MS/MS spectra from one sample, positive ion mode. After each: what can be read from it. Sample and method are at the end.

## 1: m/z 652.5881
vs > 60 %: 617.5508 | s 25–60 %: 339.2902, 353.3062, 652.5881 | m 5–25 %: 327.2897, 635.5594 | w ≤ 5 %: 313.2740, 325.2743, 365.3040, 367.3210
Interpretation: Head-group and chain ions give diacylglycerol: DG 18:1_19:1, C40H74O5, [M+NH4]+. It comes off at 499 s.
Peak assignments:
  327.2897 C20H39O3+
  339.2902 C21H39O3+
  353.3062 C22H41O3+
  365.3040 C23H41O3+
  367.3210 C23H43O3+
  617.5508 C40H73O4+ (H2O + NH3 lost)
  635.5594 C40H75O5+ (NH3 lost)
  652.5881 C40H78NO5+ (precursor)

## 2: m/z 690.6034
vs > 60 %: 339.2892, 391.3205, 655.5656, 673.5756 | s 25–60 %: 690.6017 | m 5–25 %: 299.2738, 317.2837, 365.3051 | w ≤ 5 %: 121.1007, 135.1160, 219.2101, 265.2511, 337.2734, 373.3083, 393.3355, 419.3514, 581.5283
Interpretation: DG 18:1_22:3, C43H76O5, [M+NH4]+; diacylglycerol by its class-specific fragments. It comes off at 499 s.
Peak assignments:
  299.2738 C22H35+
  317.2837 C22H37O+
  339.2892 C21H39O3+
  365.3051 C23H41O3+
  391.3205 C25H43O3+
  655.5656 C43H75O4+ (H2O + NH3 lost)
  673.5756 C43H77O5+ (NH3 lost)
  690.6017 C43H80NO5+ (precursor)

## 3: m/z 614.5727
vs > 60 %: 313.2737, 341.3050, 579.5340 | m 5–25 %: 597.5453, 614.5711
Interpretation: Lipid: DG 16:0_18:0 (C37H72O5, [M+NH4]+). It comes off at 501 s.
Peak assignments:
  313.2737 C19H37O3+
  341.3050 C21H41O3+
  579.5340 C37H71O4+ (H2O + NH3 lost)
  597.5453 C37H73O5+ (NH3 lost)
  614.5711 C37H76NO5+ (precursor)

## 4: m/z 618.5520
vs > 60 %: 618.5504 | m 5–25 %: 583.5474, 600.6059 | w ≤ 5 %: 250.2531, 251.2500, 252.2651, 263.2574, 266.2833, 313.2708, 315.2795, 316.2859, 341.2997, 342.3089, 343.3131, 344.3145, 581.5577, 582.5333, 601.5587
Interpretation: Unassigned. It comes off at 501 s.

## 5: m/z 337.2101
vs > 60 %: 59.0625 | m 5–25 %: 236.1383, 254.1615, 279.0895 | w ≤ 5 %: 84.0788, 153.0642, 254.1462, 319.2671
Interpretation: No confident match or formula. It comes off at 503 s.

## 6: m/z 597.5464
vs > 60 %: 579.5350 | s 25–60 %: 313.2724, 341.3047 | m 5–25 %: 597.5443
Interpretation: Ion C37H73O5+, likely [M+H]+ of C37H72O5; structure open. Likely class: Glycerolipids. (p = 1.00). It comes off at 504 s.
Peak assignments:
  313.2724 C19H37O3+
  341.3047 C21H41O3+
  579.5350 C37H71O4+ (H2O lost)
  597.5443 C37H73O5+ (precursor)

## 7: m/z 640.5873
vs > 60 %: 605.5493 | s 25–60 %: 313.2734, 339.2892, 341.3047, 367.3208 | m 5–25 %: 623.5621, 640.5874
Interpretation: [M+NH4]+ of DG 36:1, C39H74O5 (rule-based lipid annotation). It comes off at 504 s.
Peak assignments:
  313.2734 C19H37O3+
  339.2892 C21H39O3+
  341.3047 C21H41O3+
  367.3208 C23H43O3+
  605.5493 C39H73O4+ (H2O + NH3 lost)
  623.5621 C39H75O5+ (NH3 lost)
  640.5874 C39H78NO5+ (precursor)

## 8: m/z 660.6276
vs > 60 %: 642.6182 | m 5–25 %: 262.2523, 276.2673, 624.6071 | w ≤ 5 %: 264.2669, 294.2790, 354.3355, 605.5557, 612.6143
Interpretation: Ion C43H82NO3+, likely [M+H]+ of C43H81NO3; structure open. Likely class: Sphingolipids. (p = 0.97). It comes off at 504 s.
Peak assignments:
  262.2523 C18H32N+
  276.2673 C19H34N+
  624.6071 C43H78NO+ (2 H2O lost)
  642.6182 C43H80NO2+ (H2O lost)

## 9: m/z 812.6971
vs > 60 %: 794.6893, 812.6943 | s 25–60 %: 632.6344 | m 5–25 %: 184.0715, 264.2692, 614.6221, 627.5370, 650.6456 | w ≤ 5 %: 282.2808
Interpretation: Ion C48H94NO8+, likely [M+H]+ of C48H93NO8; structure open. (p = 1.00). It comes off at 505 s.
Peak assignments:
  264.2692 C18H34N+
  614.6221 C42H80NO+
  632.6344 C42H82NO2+
  650.6456 C42H84NO3+
  794.6893 C48H92NO7+ (H2O lost)
  812.6943 C48H94NO8+ (precursor)

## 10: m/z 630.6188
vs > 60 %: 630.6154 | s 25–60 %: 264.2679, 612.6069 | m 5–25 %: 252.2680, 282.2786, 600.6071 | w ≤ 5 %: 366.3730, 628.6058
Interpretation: The ion is C42H80NO2+. (p = 1.00). It comes off at 507 s.
Peak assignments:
  252.2680 C17H34N+
  264.2679 C18H34N+
  282.2786 C18H36NO+
  600.6071 C41H78NO+ (CH2O lost)
  612.6069 C42H78NO+ (H2O lost)
  630.6154 C42H80NO2+ (precursor)

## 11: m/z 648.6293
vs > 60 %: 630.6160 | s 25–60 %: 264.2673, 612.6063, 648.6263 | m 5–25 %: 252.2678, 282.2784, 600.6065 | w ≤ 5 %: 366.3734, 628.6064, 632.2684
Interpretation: Level 3: Cer 18:1;O2/24:1 | C42H81NO3 | [M+H]+. It comes off at 507 s.
Peak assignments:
  252.2678 C17H34N+
  264.2673 C18H34N+
  282.2784 C18H36NO+
  600.6065 C41H78NO+ (CH4O2 lost)
  612.6063 C42H78NO+ (2 H2O lost)
  630.6160 C42H80NO2+ (H2O lost)
  648.6263 C42H82NO3+ (precursor)

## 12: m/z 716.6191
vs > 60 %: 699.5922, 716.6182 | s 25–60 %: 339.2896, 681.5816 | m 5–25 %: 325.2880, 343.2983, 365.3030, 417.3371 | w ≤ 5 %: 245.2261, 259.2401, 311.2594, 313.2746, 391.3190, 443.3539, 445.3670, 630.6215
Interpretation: [M+NH4]+ of DG 18:1_24:4, C45H78O5 (rule-based lipid annotation). It comes off at 507 s.
Peak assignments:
  325.2880 C24H37+
  339.2896 C21H39O3+
  343.2983 C24H39O+
  365.3030 C23H41O3+
  391.3190 C25H43O3+
  417.3371 C27H45O3+
  445.3670 C29H49O3+
  681.5816 C45H77O4+ (H2O + NH3 lost)
  699.5922 C45H79O5+ (NH3 lost)
  716.6182 C45H82NO5+ (precursor)

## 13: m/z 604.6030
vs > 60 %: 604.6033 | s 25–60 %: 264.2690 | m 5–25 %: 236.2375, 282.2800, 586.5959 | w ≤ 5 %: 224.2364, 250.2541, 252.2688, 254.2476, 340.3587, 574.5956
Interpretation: The ion is C40H78NO2+. (p = 0.99). It comes off at 508 s.
Peak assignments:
  236.2375 C16H30N+
  252.2688 C17H34N+
  254.2476 C16H32NO+
  264.2690 C18H34N+
  282.2800 C18H36NO+
  604.6033 C40H78NO2+ (precursor)

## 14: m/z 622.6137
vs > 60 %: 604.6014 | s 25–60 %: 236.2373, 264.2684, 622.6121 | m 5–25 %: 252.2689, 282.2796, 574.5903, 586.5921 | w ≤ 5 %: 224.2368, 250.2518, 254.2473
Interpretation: Cer 40:1;O2, C40H79NO3, [M+H]+; ceramide by its class-specific fragments. It comes off at 508 s.
Peak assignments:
  236.2373 C16H30N+
  252.2689 C17H34N+
  254.2473 C16H32NO+
  264.2684 C18H34N+
  282.2796 C18H36NO+
  574.5903 C39H76NO+ (CH4O2 lost)
  586.5921 C40H76NO+ (2 H2O lost)
  604.6014 C40H78NO2+ (H2O lost)
  622.6121 C40H80NO3+ (precursor)

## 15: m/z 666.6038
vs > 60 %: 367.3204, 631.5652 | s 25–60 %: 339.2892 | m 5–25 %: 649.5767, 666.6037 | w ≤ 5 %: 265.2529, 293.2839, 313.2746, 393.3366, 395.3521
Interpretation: Level 3: DG 18:1_20:1 | C41H76O5 | [M+NH4]+. It comes off at 509 s.
Peak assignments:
  339.2892 C21H39O3+
  367.3204 C23H43O3+
  631.5652 C41H75O4+ (H2O + NH3 lost)
  649.5767 C41H77O5+ (NH3 lost)
  666.6037 C41H80NO5+ (precursor)

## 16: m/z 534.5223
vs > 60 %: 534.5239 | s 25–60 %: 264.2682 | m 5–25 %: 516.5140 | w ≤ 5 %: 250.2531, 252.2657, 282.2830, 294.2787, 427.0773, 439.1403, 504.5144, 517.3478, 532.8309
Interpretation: ceramide; Cer 18:1;O2/17:0; C35H69NO3; [M+H-H2O]+. It comes off at 511 s.
Peak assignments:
  250.2531 C17H32N+
  264.2682 C18H34N+
  294.2787 C19H36NO+
  504.5144 C34H66NO+ (CH2O lost)
  516.5140 C35H66NO+ (H2O lost)
  534.5239 C35H68NO2+ (precursor)

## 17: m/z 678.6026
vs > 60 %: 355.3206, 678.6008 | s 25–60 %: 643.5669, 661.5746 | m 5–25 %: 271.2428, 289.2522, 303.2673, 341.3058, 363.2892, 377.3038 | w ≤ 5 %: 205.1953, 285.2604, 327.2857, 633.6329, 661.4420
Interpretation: Lipid: DG 39:3 (C42H76O5, [M+NH4]+). It comes off at 514 s.
Peak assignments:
  205.1953 C15H25+
  271.2428 C20H31+
  289.2522 C20H33O+
  303.2673 C21H35O+
  341.3058 C21H41O3+
  355.3206 C22H43O3+
  363.2892 C23H39O3+
  377.3038 C24H41O3+
  643.5669 C42H75O4+ (H2O + NH3 lost)
  661.5746 C42H77O5+ (NH3 lost)
  678.6008 C42H80NO5+ (precursor)

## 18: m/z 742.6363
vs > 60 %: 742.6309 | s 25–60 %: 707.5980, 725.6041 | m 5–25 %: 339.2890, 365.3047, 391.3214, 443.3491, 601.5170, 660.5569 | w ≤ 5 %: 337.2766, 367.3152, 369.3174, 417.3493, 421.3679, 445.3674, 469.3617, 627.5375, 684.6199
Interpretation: Ion formula probably C47H84NO5+. It comes off at 515 s.
Peak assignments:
  339.2890 C21H39O3+
  365.3047 C23H41O3+
  391.3214 C25H43O3+
  443.3491 C29H47O3+
  445.3674 C29H49O3+
  601.5170 C39H69O4+
  660.5569 C41H74NO5+ (C6H10 lost)
  707.5980 C47H79O4+ (H2O + NH3 lost)
  725.6041 C47H81O5+ (NH3 lost)
  742.6309 C47H84NO5+ (precursor)

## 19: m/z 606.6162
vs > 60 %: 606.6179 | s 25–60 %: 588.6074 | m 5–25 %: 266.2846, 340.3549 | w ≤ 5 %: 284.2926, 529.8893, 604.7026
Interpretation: The ion is C40H80NO2+. Likely class: Sphingolipids. (p = 1.00). It comes off at 516 s.
Peak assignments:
  266.2846 C18H36N+
  588.6074 C40H78NO+ (H2O lost)
  606.6179 C40H80NO2+ (precursor)

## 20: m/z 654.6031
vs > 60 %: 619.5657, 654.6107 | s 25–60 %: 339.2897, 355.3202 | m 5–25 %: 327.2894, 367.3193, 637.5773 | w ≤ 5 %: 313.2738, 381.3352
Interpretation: Head-group and chain ions give diacylglycerol: DG 18:1_19:0, C40H76O5, [M+NH4]+. It comes off at 516 s.
Peak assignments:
  327.2894 C20H39O3+
  339.2897 C21H39O3+
  355.3202 C22H43O3+
  367.3193 C23H43O3+
  619.5657 C40H75O4+ (H2O + NH3 lost)
  637.5773 C40H77O5+ (NH3 lost)

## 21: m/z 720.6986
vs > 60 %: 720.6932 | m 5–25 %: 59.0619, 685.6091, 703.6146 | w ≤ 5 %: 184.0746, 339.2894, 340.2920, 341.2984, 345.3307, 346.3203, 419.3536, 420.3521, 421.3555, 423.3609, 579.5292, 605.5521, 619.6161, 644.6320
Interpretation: No confident match or formula. It comes off at 520 s.

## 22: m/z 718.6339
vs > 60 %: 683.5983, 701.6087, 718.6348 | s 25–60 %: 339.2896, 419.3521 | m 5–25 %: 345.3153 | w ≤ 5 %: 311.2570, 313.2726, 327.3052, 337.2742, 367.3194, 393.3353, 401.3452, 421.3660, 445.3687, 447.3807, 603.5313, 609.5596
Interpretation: [M+NH4]+ of DG 18:1_24:3, C45H80O5 (rule-based lipid annotation). It comes off at 522 s.
Peak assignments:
  339.2896 C21H39O3+
  345.3153 C24H41O+
  419.3521 C27H47O3+
  421.3660 C27H49O3+
  603.5313 C39H71O4+
  683.5983 C45H79O4+ (H2O + NH3 lost)
  701.6087 C45H81O5+ (NH3 lost)
  718.6348 C45H84NO5+ (precursor)

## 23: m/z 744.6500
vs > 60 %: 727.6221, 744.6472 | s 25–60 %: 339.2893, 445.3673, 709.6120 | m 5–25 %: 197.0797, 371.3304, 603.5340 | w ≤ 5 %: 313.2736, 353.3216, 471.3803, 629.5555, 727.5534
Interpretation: Level 3: DG 18:1_26:4 | C47H82O5 | [M+NH4]+. It comes off at 530 s.
Peak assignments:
  197.0797 C10H13O4+
  339.2893 C21H39O3+
  371.3304 C26H43O+
  445.3673 C29H49O3+
  603.5340 C39H71O4+
  709.6120 C47H81O4+ (H2O + NH3 lost)
  727.6221 C47H83O5+ (NH3 lost)
  744.6472 C47H86NO5+ (precursor)

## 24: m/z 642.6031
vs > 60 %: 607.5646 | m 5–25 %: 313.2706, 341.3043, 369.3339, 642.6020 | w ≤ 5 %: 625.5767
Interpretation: Ion C39H80NO5+, likely [M+NH4]+ of C39H76O5; structure open. (p = 1.00). It comes off at 532 s.
Peak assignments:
  341.3043 C21H41O3+
  369.3339 C23H45O3+
  607.5646 C39H75O4+ (H2O + NH3 lost)
  642.6020 C39H80NO5+ (precursor)

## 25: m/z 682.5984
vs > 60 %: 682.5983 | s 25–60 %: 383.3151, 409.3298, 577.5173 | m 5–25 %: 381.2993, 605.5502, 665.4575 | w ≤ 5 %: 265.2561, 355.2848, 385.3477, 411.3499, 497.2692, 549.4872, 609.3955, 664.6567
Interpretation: Level 3: TG 38:1 | C41H76O6 | [M+NH4]+. Only the total of carbons and double bonds is known. It comes off at 533 s.
Peak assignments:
  381.2993 C23H41O4+
  383.3151 C23H43O4+
  409.3298 C25H45O4+
  549.4872 C35H65O4+
  577.5173 C37H69O4+
  605.5502 C39H73O4+ (C2H7NO2 lost)
  682.5983 C41H80NO6+ (precursor)

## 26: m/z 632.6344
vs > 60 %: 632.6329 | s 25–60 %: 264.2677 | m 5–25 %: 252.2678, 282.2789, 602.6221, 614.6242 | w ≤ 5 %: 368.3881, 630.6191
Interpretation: The ion is C42H82NO2+. Likely class: Sphingolipids. (p = 1.00). It comes off at 535 s.
Peak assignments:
  252.2678 C17H34N+
  264.2677 C18H34N+
  282.2789 C18H36NO+
  368.3881 C24H50NO+
  602.6221 C41H80NO+ (CH2O lost)
  614.6242 C42H80NO+ (H2O lost)
  632.6329 C42H82NO2+ (precursor)

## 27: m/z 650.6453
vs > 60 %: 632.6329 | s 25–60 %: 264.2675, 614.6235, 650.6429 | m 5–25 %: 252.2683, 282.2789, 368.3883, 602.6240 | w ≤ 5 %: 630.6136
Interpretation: Head-group and chain ions give ceramide: Cer 18:1;O2/24:0, C42H83NO3, [M+H]+. Double-bond positions are not determined. It comes off at 535 s.
Peak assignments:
  252.2683 C17H34N+
  264.2675 C18H34N+
  282.2789 C18H36NO+
  368.3883 C24H50NO+
  602.6240 C41H80NO+ (CH4O2 lost)
  614.6235 C42H80NO+ (2 H2O lost)
  632.6329 C42H82NO2+ (H2O lost)
  650.6429 C42H84NO3+ (precursor)

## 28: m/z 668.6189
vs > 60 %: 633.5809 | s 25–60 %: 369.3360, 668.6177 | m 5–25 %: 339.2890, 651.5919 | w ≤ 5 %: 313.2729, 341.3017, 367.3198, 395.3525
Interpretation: Level 3: DG 18:1_20:0 | C41H78O5 | [M+NH4]+. It comes off at 535 s.
Peak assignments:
  339.2890 C21H39O3+
  369.3360 C23H45O3+
  633.5809 C41H77O4+ (H2O + NH3 lost)
  651.5919 C41H79O5+ (NH3 lost)
  668.6177 C41H82NO5+ (precursor)

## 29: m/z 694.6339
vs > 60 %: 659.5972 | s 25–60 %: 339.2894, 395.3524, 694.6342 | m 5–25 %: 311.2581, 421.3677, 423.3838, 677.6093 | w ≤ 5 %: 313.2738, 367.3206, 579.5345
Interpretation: Level 3: DG 40:2 | C43H80O5 | [M+NH4]+. It comes off at 536 s.
Peak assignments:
  311.2581 C19H35O3+
  313.2738 C19H37O3+
  339.2894 C21H39O3+
  367.3206 C23H43O3+
  395.3524 C25H47O3+
  421.3677 C27H49O3+
  423.3838 C27H51O3+
  659.5972 C43H79O4+ (H2O + NH3 lost)
  677.6093 C43H81O5+ (NH3 lost)
  694.6342 C43H84NO5+ (precursor)

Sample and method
Method: positive mode QTOF lipidomics
Run type: pooled QC
Project: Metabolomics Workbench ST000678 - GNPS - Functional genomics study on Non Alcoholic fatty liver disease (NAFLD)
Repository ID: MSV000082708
